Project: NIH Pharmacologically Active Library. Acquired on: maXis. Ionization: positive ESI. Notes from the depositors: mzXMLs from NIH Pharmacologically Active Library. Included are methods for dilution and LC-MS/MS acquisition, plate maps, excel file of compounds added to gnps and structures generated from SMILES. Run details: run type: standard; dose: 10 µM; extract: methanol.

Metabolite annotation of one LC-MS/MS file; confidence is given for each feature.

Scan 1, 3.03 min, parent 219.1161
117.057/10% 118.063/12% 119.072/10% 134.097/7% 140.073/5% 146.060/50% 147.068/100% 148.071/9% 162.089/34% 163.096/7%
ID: C12H15N2O2+; most likely C12H14N2O2 as [M+H]+. No structure assigned.
Fragment ions: 118.063 C8H8N+; 134.097 C9H12N+ (loss of C3H3NO2); 146.060 C9H8NO+ (loss of C3H7NO); 162.089 C10H12NO+ (loss of C2H3NO)

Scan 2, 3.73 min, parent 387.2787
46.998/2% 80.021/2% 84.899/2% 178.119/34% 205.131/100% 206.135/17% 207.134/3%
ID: Ion formula C20H36N4NaO2+; adduct and structure open.
Fragment ions: 178.119 C9H17NNaO+

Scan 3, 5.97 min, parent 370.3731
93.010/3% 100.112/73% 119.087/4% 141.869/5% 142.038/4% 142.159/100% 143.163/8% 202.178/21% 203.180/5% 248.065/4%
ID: C23H48NO2+; most likely C23H47NO2 as [M+H]+. No structure assigned.
Ranked candidates for C23H47NO2 [M+H]+: CCCCCCCCCCCCOC(=O)CCN(CCCC)CCCC (in silico) 0.15; something else 0.85
Fragment ions: 100.112 C6H14N+; 142.159 C9H20N+; 202.178 C11H24NO2+

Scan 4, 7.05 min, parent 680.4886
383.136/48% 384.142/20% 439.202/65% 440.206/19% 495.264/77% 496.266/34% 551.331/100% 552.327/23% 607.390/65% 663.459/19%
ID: Ion formula C42H67NO4P+; adduct and structure open. Likely class: Organic phosphoric acids and derivatives.
Fragment ions: 383.136 C22H24O4P+; 439.202 C26H32O4P+; 495.264 C30H40O4P+; 551.331 C34H48O4P+; 552.327 C33H47NO4P+; 607.390 C38H56O4P+ (loss of C4H11N); 663.459 C42H64O4P+ (loss of NH3)

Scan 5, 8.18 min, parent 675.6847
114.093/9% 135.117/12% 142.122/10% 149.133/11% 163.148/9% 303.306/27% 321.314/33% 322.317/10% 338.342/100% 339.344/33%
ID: Ion formula C44H87N2O2+; adduct and structure open. Likely class: Fatty Acyls.
Fragment ions: 114.093 C6H12NO+; 135.117 C10H15+; 142.122 C8H16NO+; 149.133 C11H17+; 163.148 C12H19+; 303.306 C22H39+; 321.314 C22H41O+; 338.342 C22H44NO+
